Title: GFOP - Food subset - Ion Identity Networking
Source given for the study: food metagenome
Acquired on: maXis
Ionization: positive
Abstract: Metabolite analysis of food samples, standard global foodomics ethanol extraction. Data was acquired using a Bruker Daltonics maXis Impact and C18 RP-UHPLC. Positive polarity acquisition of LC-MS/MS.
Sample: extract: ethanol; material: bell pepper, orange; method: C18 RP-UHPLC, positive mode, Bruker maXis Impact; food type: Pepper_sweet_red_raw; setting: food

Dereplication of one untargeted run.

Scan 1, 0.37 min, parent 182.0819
1) (91.0558 999) C7H7+ benzyl/tropylium
2) (92.0595 67)
3) (95.0508 443) C6H7O+ (piece *c1ccc(O)cc1)
4) (103.0564 61)
5) (105.0459 127)
6) (107.0505 248) C7H7O+ hydroxybenzyl
7) (109.0668 73)
8) (110.0364 42)
9) (118.0648 50)
10) (119.0493 698) C8H7O+ (CH5NO2 lost)
11) (120.0547 71)
12) (121.0631 47)
13) (123.0451 576) C7H7O2+ (C2H5NO lost)
14) (124.0483 66)
15) (136.0762 900) C8H10NO+ tyrosine immonium
16) (137.0784 46)
17) (147.0446 115) C9H7O2+ (H2O + NH3 lost)
18) (180.0892 49)
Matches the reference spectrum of Tyrosine. Formula C9H11NO3, ion [M+H]+, structure NC(Cc1ccc(O)cc1)C(=O)O.

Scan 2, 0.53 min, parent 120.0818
1) (77.0400 177) C6H5+ (C2H5N lost)
2) (91.0556 304) C7H7+ (CH3N lost)
3) (92.0589 32)
4) (93.0707 34)
5) (95.0500 429)
6) (96.0550 34)
7) (102.0475 64)
8) (103.0553 999) C8H7+ (NH3 lost)
9) (104.0582 109)
10) (105.0456 590)
11) (106.0491 26)
12) (118.0658 84)
13) (120.0806 156) C8H10N+ precursor
Ion formula C8H10N+; adduct and structure open.

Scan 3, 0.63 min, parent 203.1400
1) (74.0973 25)
2) (83.0630 21)
3) (84.0457 999) C4H6NO+
4) (85.0297 54) C4H5O2+
5) (85.0492 38)
6) (86.1004 43)
7) (95.0134 25)
8) (102.0567 95) C4H8NO2+
9) (130.0509 632) C5H8NO3+ (C4H11N lost)
10) (131.0530 56)
11) (132.1041 22)
12) (140.1032 25)
13) (157.1323 52)
14) (186.1127 411) C9H16NO3+ (NH3 lost)
15) (187.1153 50)
Ion C9H19N2O3+, likely [M+H]+ of C9H18N2O3; structure open.

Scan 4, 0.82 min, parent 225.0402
1) (93.0356 41)
2) (94.0667 39)
3) (95.0526 43)
4) (105.0352 78) C7H5O+
5) (105.0712 77)
6) (121.0299 52) C7H5O2+
7) (123.0462 103)
8) (126.0383 153)
9) (151.0397 469) C8H7O3+ (C2H2O3 lost)
10) (152.0441 56)
11) (153.0506 66)
12) (160.1139 91)
13) (178.1237 40)
14) (179.0348 803) C9H7O4+ (CH2O2 lost)
15) (180.0351 60)
16) (183.0246 54)
17) (207.0294 999) C10H7O5+ (H2O lost)
18) (208.0309 97)
Ion C10H9O6+, likely [M+H]+ of C10H8O6; structure open.

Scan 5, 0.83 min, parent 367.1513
1) (130.0658 252) C9H8N+
2) (132.0810 94) C9H10N+
3) (144.0819 348) C10H10N+
4) (146.0611 690) C9H8NO+
5) (156.0813 327) C11H10N+
6) (170.0619 113) C11H8NO+
7) (183.0909 102) C9H13NO3+•
8) (186.1122 88)
9) (188.0711 999) C11H10NO2+
10) (189.0725 83)
11) (202.0884 86)
12) (216.1236 122)
13) (218.0667 188) C8H12NO6+
14) (229.0986 185) C13H13N2O2+
15) (258.1137 112) C15H16NO3+
16) (276.1227 86)
17) (332.1137 192) C17H18NO6+ (H2O + NH3 lost)
18) (349.1402 127)
[M+H]+ of C17H22N2O7. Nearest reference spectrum 1-beta-D-Glucopyranosyl-L-tryptophan, NC(Cc1cn(C2OC(CO)C(O)C(O)C2O)c2ccccc12)C(=O)O; the fit is partial, so an isomer is as likely.

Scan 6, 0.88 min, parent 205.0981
1) (91.0560 48)
2) (115.0552 153) C9H7+ (C2H6N2O2 lost)
3) (117.0603 119)
4) (118.0661 887) C8H8N+ (piece *c1c[nH]c2ccccc12)
5) (119.0698 66)
6) (130.0659 172) C9H8N+ indolylmethyl (quinolinium)
7) (132.0818 300) C9H10N+ (piece *Cc1c[nH]c2ccccc12)
8) (142.0661 232) C10H8N+ (CH5NO2 lost)
9) (143.0737 480) C10H9N+•
10) (144.0814 448) C10H10N+ (CH3NO2 lost)
11) (145.0842 41)
12) (146.0609 999) C9H8NO+ (C2H5NO lost)
13) (147.0642 91)
14) (155.0617 50)
15) (159.0925 156) C10H11N2+ tryptophan immonium
16) (160.0775 37)
17) (170.0611 185) C11H8NO+ (H2O + NH3 lost)
18) (188.0716 181) C11H10NO2+ (NH3 lost)
Neutral formula C11H12N2O2 ([M+H]+); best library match Tryptophan, SMILES NC(Cc1c[nH]c2ccccc12)C(=O)O.

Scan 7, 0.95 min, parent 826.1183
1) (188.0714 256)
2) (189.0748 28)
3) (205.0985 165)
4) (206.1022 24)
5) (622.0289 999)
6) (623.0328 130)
Not annotated.

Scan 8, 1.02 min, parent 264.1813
1) (102.1303 26)
2) (114.1277 147) C7H16N+
3) (117.0360 49)
4) (129.0177 29)
5) (144.1387 82) C8H18NO+
6) (145.0291 314)
7) (149.0619 58)
8) (156.1375 47)
9) (161.0666 36)
10) (168.1384 36)
11) (172.1343 29)
12) (177.0549 204)
13) (184.1347 46) C10H18NO2+ (C2H8O3 lost)
14) (186.1463 75)
15) (228.1622 231) C12H22NO3+ (2 H2O lost)
16) (229.1660 30)
17) (246.1704 999) C12H24NO4+ (H2O lost)
18) (247.1729 89)
Ion C12H26NO5+, likely [M+H]+ of C12H25NO5; structure open.
Possible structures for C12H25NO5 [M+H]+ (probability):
CCCCCCNC(C=O)C(O)C(O)C(O)CO (0.21)
1-hexyl-6-(hydroxymethyl)piperidine-2,3,4,5-tetrol, CCCCCCN1C(O)C(O)C(O)C(O)C1CO (0.04)
something else (0.75)

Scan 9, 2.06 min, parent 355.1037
1) (117.0366 42)
2) (135.0452 174) C8H7O2+
3) (145.0320 64)
4) (163.0402 999) C9H7O3+
5) (164.0433 134)
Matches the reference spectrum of Chlorogenic Acid. Formula C16H18O9, ion [M+H]+, structure O(C(=O)C=Cc1ccc(O)c(O)c1)C1CC(O)(C(=O)O)CC(O)C1O. Could also be Cryptochlorogenic acid (O=C(C=Cc1ccc(O)c(O)c1)OC1C(O)CC(O)(C(=O)O)CC1O).

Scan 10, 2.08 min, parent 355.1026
1) (117.0336 31) C8H5O+
2) (135.0442 111) C8H7O2+
3) (145.0292 88) C9H5O2+
4) (163.0397 999) C9H7O3+
5) (164.0429 126)
Level 2: Chlorogenic Acid | C16H18O9 | [M+H]+ | O=C(C=Cc1ccc(O)c(O)c1)OC1CC(O)(C(=O)O)CC(O)C1O Could also be Cryptochlorogenic acid (O=C(C=Cc1ccc(O)c(O)c1)OC1C(O)CC(O)(C(=O)O)CC1O).

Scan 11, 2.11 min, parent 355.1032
1) (117.0345 31) C8H5O+
2) (135.0446 144) C8H7O2+
3) (145.0294 115) C9H5O2+
4) (163.0398 999) C9H7O3+
5) (164.0433 96)
[M+H]+, C16H18O9, O=C(C=Cc1ccc(O)c(O)c1)OC1CC(O)(C(=O)O)CC(O)C1O, Chlorogenic Acid [level 2] The isomer Cryptochlorogenic acid (O=C(C=Cc1ccc(O)c(O)c1)OC1C(O)CC(O)(C(=O)O)CC1O) fits about as well.

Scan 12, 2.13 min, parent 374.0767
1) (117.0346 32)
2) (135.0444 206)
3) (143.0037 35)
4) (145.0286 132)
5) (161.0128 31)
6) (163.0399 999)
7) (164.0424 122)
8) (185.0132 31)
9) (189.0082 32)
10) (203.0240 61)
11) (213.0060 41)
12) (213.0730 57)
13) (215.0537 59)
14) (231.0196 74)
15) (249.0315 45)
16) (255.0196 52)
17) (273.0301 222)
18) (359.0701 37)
Unknown.

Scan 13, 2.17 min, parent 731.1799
1) (163.0396 136) C9H7O3+
2) (374.0785 31)
3) (377.0853 999)
4) (378.0888 171)
5) (379.0888 25)
6) (585.1078 25)
Ion formula C32H36NaO18+; adduct and structure open.

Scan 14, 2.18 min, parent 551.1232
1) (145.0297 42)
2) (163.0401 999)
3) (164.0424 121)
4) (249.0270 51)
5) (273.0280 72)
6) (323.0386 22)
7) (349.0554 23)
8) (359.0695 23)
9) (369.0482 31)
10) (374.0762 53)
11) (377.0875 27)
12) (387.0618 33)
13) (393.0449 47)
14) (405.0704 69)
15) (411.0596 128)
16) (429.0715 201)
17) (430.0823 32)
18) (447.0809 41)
Not annotated.

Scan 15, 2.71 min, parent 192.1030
1) (106.0640 45)
2) (107.0510 44)
3) (107.0741 119) C7H9N+•
4) (108.0818 145) C7H10N+ (C4H4O2 lost)
5) (122.0978 25)
6) (132.0812 42) C9H10N+ (C2H4O2 lost)
7) (134.0616 270) C8H8NO+ (C3H6O lost)
8) (135.0449 81) C8H7O2+ (C3H7N lost)
9) (149.0839 229) C9H11NO+•
10) (150.0921 662) C9H12NO+ (C2H2O lost)
11) (151.0961 71)
12) (174.0891 33)
13) (181.0734 27)
14) (192.1025 999) C11H14NO2+ precursor
Ion formula C11H14NO2+; adduct and structure open. Likely class: Pyridines and derivatives.

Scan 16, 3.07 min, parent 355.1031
1) (117.0319 27)
2) (135.0451 165) C8H7O2+
3) (145.0296 147) C9H5O2+
4) (163.0398 999) C9H7O3+
5) (164.0424 108)
6) (177.0549 31)
Chlorogenic Acid, C16H18O9, [M+H]+, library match (level 2). SMILES O=C(C=Cc1ccc(O)c(O)c1)OC1CC(O)(C(=O)O)CC(O)C1O Could also be Cryptochlorogenic acid (O=C(C=Cc1ccc(O)c(O)c1)OC1C(O)CC(O)(C(=O)O)CC1O).

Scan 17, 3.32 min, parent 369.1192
1) (119.0506 279) C8H7O+
2) (136.0770 128)
3) (147.0444 320) C9H7O2+
4) (175.0403 837) C10H7O3+
5) (176.0444 106)
6) (188.0728 100)
7) (207.0665 999) C11H11O4+
8) (208.0700 131)
9) (303.0471 77)
10) (304.0537 62)
Ion formula C17H21O9+; adduct and structure open. Likely class: Cinnamic acids and derivatives.

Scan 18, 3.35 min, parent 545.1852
1) (185.0417 80)
2) (221.0797 122) C10H14NaO4+
3) (367.1386 28)
4) (383.1327 999) C16H24NaO9+
5) (384.1364 186)
6) (385.1474 473) C16H26NaO9+
7) (386.1523 51)
8) (545.1862 252) C22H34NaO14+ precursor
Ion C22H34NaO14+, likely [M+Na]+ of C22H34O14; structure open.

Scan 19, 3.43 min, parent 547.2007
1) (185.0418 42)
2) (207.0666 30)
3) (223.0949 762) C10H16NaO4+
4) (224.0987 70)
5) (383.1319 359) C16H24NaO9+
6) (384.1390 60)
7) (385.0561 23)
8) (385.1481 999) C16H26NaO9+
9) (386.1513 182)
10) (387.1508 55)
11) (545.1827 65)
12) (547.2008 424) C22H36NaO14+ precursor
Ion C22H36NaO14+, likely [M+Na]+ of C22H36O14; structure open.

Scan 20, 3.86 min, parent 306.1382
1) (76.0244 28)
2) (83.0513 21)
3) (99.0820 29)
4) (119.0882 28)
5) (122.0274 71) C3H8NO2S+
6) (128.0179 28)
7) (139.1129 157) C9H15O+
8) (143.1070 95) C8H15O2+
9) (157.0693 999) C8H13OS+
10) (158.0728 102)
11) (159.0663 44) C7H11O4+
12) (167.1072 147) C10H15O2+
13) (185.1170 172)
14) (214.0896 29)
15) (217.0915 94) C10H17O3S+ (C3H7NO2 lost)
Ion formula C13H24NO5S+; adduct and structure open. Likely class: Carboxylic acids and derivatives.

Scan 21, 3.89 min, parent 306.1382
1) (76.0219 82) C2H6NS+
2) (111.0272 54) C6H7S+
3) (119.0864 74) C9H11+
4) (122.0290 67)
5) (123.0477 61) C4H11O2S+
6) (136.0756 75) C8H10NO+
7) (139.1133 132) C9H15O+
8) (143.1064 117)
9) (151.0235 66)
10) (151.0578 95) C9H11S+
11) (155.0166 86) C7H7O2S+
12) (157.0690 999) C8H13OS+
13) (159.0368 75)
14) (159.0650 69)
15) (167.1057 235)
16) (181.0694 228) C10H13OS+
17) (185.1174 139) C10H17O3+
18) (217.0905 82) C10H17O3S+ (C3H7NO2 lost)
Ion formula C13H24NO5S+; adduct and structure open.

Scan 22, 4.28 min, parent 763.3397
1) (105.0206 174)
2) (127.0414 302)
3) (133.1023 197) C10H13+
4) (145.0499 436) C6H9O4+
5) (145.1031 213) C11H13+
6) (147.1166 225)
7) (159.1184 236) C12H15+
8) (161.1349 180)
9) (187.1496 420) C14H19+
10) (203.1801 447) C15H23+
11) (205.1616 170)
12) (231.0496 249)
13) (249.0608 419) C9H13O8+
14) (271.2110 213)
15) (281.1934 280) C20H25O+
16) (299.2019 999) C20H27O2+
17) (300.2052 193)
18) (317.2134 213) C20H29O3+
Ion formula C35H55O18+; adduct and structure open.

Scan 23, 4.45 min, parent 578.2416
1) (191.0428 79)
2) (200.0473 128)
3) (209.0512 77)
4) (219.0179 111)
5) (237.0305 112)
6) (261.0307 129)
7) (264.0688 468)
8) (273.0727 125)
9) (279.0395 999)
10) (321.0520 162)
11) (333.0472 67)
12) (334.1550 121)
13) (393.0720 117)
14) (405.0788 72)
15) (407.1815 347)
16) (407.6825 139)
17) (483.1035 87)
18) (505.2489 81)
Unknown.

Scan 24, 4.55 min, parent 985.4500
1) (85.0299 67) C4H5O2+
2) (127.0393 140) C6H7O3+
3) (145.0507 852) C6H9O4+
4) (146.0535 66)
5) (163.0616 919) C6H11O5+
6) (164.0646 66)
7) (189.1655 98) C14H21+
8) (205.1979 103)
9) (255.2122 146) C19H27+
10) (259.0818 109) C11H15O7+
11) (283.2071 318) C20H27O+
12) (284.2105 87)
13) (289.0935 80) C12H17O8+
14) (301.2176 128) C20H29O2+
15) (325.1135 999) C12H21O10+
16) (326.1175 115)
17) (445.2600 280) C26H37O6+
18) (463.2713 72) C26H39O7+
Ion formula C44H73O24+; adduct and structure open.

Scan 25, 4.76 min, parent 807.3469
1) (204.0673 209) C11H10NO3+
2) (325.1203 199) C18H17N2O4+
3) (337.1195 363) C19H17N2O4+
4) (357.1457 197) C19H21N2O5+
5) (448.1886 226) C25H26N3O5+
6) (460.1890 230) C26H26N3O5+
7) (490.1989 642) C27H28N3O6+
8) (491.2033 302)
9) (492.2132 235)
10) (522.2244 218)
11) (613.2659 999)
12) (614.2701 443)
13) (645.2932 191)
14) (652.2507 263) C33H38N3O11+
15) (653.2584 289) C33H39N3O11+•
16) (775.3198 594) C40H47N4O12+ (CH4O lost)
17) (776.3234 235)
18) (807.3463 230) C41H51N4O13+ precursor
Ion C41H51N4O13+, likely [M+H]+ of C41H50N4O13; structure open.
Possible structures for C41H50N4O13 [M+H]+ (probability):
C=CC1=C(C)C(Cc2[nH]c(C3c4[nH]c(Cc5[nH]c(C=O)c(C)c5CCOC5OC(CO)C(O)C(O)C5O)c(C)c4C(=O)C3C(=O)OC)c(CCC(=O)O)c2C)NC1=O (0.50)
something else (0.50)

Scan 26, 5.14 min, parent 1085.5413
1) (85.0301 112)
2) (127.0394 105) C6H7O3+
3) (129.0555 481) C6H9O3+
4) (145.0506 232) C6H9O4+
5) (147.0658 999) C6H11O4+
6) (163.0614 206) C6H11O5+
7) (177.0555 483)
8) (239.0914 162) C12H15O5+
9) (257.1023 155) C12H17O6+
10) (271.2411 207)
11) (273.0974 349) C12H17O7+
12) (275.1111 130)
13) (293.1252 484) C12H21O8+
14) (305.1031 136)
15) (306.1090 91)
16) (309.1178 513)
17) (325.1140 95) C12H21O10+
18) (417.3055 97)
Level 3: C50H84O25 | [M+H]+ | Capsianoside ii or isomer | C=CC(C)(CCC=C(C)CCC=C(C)CCC=C(C)COC1OC(C)C(O)C(OC2OC(COC3OC(C)C(O)C(O)C3O)C(O)C(O)C2O)C1O)OC1OC(CO)C(O)C(O)C1OC1OC(CO)C(O)C(O)C1O

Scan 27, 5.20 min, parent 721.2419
1) (85.0308 245)
2) (105.0193 373) C3H5O4+
3) (111.0445 320) C6H7O2+
4) (127.0405 999) C6H7O3+
5) (129.0555 682) C6H9O3+
6) (145.0511 751) C6H9O4+
7) (147.0666 485) C6H11O4+
8) (159.0294 287) C6H7O5+
9) (189.0404 333) C7H9O6+
10) (231.0515 716) C9H11O7+
11) (237.0771 216) C12H13O5+
12) (239.0926 333) C12H15O5+
13) (249.0629 385) C9H13O8+
14) (255.0879 239) C12H15O6+
15) (275.1130 225) C12H19O7+
16) (293.1228 215)
17) (341.0888 324) C15H17O9+
18) (359.0990 273) C15H19O10+
Ion C27H45O22+, likely [M+H]+ of C27H44O22; structure open.

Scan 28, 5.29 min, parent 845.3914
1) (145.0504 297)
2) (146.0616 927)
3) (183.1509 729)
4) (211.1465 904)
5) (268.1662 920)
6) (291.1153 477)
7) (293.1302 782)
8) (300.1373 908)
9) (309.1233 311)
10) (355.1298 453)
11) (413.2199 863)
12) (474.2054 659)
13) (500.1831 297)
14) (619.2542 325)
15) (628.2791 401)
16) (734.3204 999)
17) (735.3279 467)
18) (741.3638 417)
Not annotated.

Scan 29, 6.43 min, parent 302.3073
1) (88.0783 75)
2) (106.0880 67)
3) (258.2830 48)
4) (282.2821 50)
5) (284.2973 181) C18H38NO+ (H2O lost)
6) (302.3074 999) C18H40NO2+ precursor
Ion formula C18H40NO2+; adduct and structure open.
